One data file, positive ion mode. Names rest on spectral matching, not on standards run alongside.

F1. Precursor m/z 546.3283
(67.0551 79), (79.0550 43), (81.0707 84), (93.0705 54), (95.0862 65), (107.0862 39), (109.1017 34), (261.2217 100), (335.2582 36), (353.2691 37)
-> Ion C27H48NO10+, likely [M+NH4]+ of C27H44O10; structure open. Confidence 0.99. Energy setting: 27.5.
Structure candidates for C27H44O10 [M+NH4]+, most likely first: 13% CCC=CCC=CCC=CCCCCCCCC(=O)OCC(O)COC1OC(C(=O)O)C(O)C(O)C1O (in silico); 87% none of these
Peak formulas, by exact mass: 67.0551 C5H7+; 79.0550 C6H7+; 81.0707 C6H9+; 93.0705 C7H9+; 95.0862 C7H11+; 107.0862 C8H11+; 109.1017 C8H13+; 261.2217 C18H29O+; 335.2582 C21H35O3+; 353.2691 C21H37O4+

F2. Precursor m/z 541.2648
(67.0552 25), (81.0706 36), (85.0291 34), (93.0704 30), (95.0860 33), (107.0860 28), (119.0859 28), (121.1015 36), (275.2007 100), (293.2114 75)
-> Ion formula C27H41O11+; adduct and structure open. Confidence 0.91. Energy setting: 27.5.
Peak formulas, by exact mass: 67.0552 C5H7+; 81.0706 C6H9+; 85.0291 C4H5O2+; 93.0704 C7H9+; 95.0860 C7H11+; 107.0860 C8H11+; 119.0859 C9H11+; 121.1015 C9H13+; 275.2007 C18H27O2+; 293.2114 C18H29O3+

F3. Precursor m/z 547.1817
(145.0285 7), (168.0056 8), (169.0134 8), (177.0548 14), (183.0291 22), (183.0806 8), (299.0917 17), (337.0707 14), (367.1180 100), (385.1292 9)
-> Ion C27H31O12+, likely [M+H]+ of C27H30O12; structure open. Confidence 0.94. Energy setting: 27.5.
Peak formulas, by exact mass: 145.0285 C9H5O2+; 169.0134 C7H5O5+; 177.0548 C10H9O3+; 183.0291 C8H7O5+; 183.0806 C13H11O+; 299.0917 C17H15O5+; 337.0707 C19H13O6+; 367.1180 C21H19O6+; 385.1292 C21H21O7+

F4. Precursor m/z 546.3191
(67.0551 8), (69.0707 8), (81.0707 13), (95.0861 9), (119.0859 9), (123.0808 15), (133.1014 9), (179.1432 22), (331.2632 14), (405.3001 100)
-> Ion formula C27H49NO8P+; adduct and structure open. Confidence 0.96. Energy setting: 27.5.
Peak formulas, by exact mass: 67.0551 C5H7+; 69.0707 C5H9+; 81.0707 C6H9+; 95.0861 C7H11+; 119.0859 C9H11+; 123.0808 C8H11O+; 133.1014 C10H13+; 179.1432 C12H19O+; 331.2632 C22H35O2+; 405.3001 C25H41O4+

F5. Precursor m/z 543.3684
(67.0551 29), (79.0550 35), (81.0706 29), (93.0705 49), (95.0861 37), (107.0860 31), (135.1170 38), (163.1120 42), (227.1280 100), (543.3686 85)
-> Ion formula C33H51O6+; adduct and structure open. Confidence 0.94. Energy setting: 27.5.
Peak formulas, by exact mass: 67.0551 C5H7+; 79.0550 C6H7+; 81.0706 C6H9+; 93.0705 C7H9+; 95.0861 C7H11+; 107.0860 C8H11+; 135.1170 C10H15+; 163.1120 C11H15O+; 227.1280 C12H19O4+; 543.3686 C33H51O6+ (precursor)

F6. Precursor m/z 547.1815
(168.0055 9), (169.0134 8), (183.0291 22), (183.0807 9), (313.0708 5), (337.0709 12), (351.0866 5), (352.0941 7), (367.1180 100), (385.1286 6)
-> Ion C27H31O12+, likely [M+H]+ of C27H30O12; structure open. Confidence 0.95. Energy setting: 27.5.
Peak formulas, by exact mass: 169.0134 C7H5O5+; 183.0291 C8H7O5+; 183.0807 C13H11O+; 313.0708 C17H13O6+; 337.0709 C19H13O6+; 351.0866 C20H15O6+; 367.1180 C21H19O6+; 385.1286 C21H21O7+

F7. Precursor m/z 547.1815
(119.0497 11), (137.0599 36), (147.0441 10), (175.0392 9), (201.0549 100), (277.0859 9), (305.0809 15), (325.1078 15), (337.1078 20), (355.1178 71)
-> C27H30O12, [M+H]+: COc1cc(C2Oc3c(OC)cc(C=CC(=O)OC4CC(O)(C(=O)O)CC(O)C4O)cc3C2CO)ccc1O or an isomer (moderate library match). Energy setting: 27.5.
Peak formulas, by exact mass: 137.0599 C8H9O2+; 201.0549 C12H9O3+; 277.0859 C18H13O3+; 305.0809 C19H13O4+; 325.1078 C19H17O5+; 337.1078 C20H17O5+; 355.1178 C20H19O6+

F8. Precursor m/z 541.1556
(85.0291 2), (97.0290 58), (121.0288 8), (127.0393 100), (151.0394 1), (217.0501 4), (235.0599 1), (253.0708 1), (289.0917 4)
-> Ion formula C24H29O14+; adduct and structure open. Confidence 0.98. Energy setting: 27.5.
Peak formulas, by exact mass: 97.0290 C5H5O2+; 121.0288 C7H5O2+; 127.0393 C6H7O3+; 217.0501 C12H9O4+

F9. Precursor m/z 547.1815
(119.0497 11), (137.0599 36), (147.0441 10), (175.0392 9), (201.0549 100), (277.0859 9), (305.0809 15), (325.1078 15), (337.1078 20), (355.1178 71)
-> Level 3: C27H30O12 | [M+H]+ | COc1cc(C2Oc3c(OC)cc(C=CC(=O)OC4CC(O)(C(=O)O)CC(O)C4O)cc3C2CO)ccc1O or isomer. Energy setting: 27.5.
Peak formulas, by exact mass: 137.0599 C8H9O2+; 201.0549 C12H9O3+; 277.0859 C18H13O3+; 305.0809 C19H13O4+; 325.1078 C19H17O5+; 337.1078 C20H17O5+; 355.1178 C20H19O6+

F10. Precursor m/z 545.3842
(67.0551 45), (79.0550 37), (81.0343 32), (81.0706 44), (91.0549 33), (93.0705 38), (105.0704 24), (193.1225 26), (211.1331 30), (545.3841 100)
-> Ion formula C33H53O6+; adduct and structure open. Confidence 0.94. Energy setting: 27.5.
Peak formulas, by exact mass: 67.0551 C5H7+; 79.0550 C6H7+; 81.0343 C5H5O+; 81.0706 C6H9+; 91.0549 C7H7+; 93.0705 C7H9+; 105.0704 C8H9+; 193.1225 C12H17O2+; 211.1331 C12H19O3+; 545.3841 C33H53O6+ (precursor)

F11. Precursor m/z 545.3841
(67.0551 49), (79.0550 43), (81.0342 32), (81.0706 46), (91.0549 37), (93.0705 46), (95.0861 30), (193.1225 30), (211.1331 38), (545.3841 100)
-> Ion formula C33H53O6+; adduct and structure open. Confidence 0.94. Energy setting: 27.5.
Peak formulas, by exact mass: 67.0551 C5H7+; 79.0550 C6H7+; 81.0342 C5H5O+; 81.0706 C6H9+; 91.0549 C7H7+; 93.0705 C7H9+; 95.0861 C7H11+; 193.1225 C12H17O2+; 211.1331 C12H19O3+; 545.3841 C33H53O6+ (precursor)

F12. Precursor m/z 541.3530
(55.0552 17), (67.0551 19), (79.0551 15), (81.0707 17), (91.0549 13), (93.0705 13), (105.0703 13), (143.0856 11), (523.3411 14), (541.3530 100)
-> Ion formula C33H49O6+; adduct and structure open. Confidence 0.94. Energy setting: 27.5.
Peak formulas, by exact mass: 55.0552 C4H7+; 67.0551 C5H7+; 79.0551 C6H7+; 81.0707 C6H9+; 91.0549 C7H7+; 93.0705 C7H9+; 105.0703 C8H9+; 143.0856 C11H11+; 523.3411 C33H47O5+; 541.3530 C33H49O6+ (precursor)
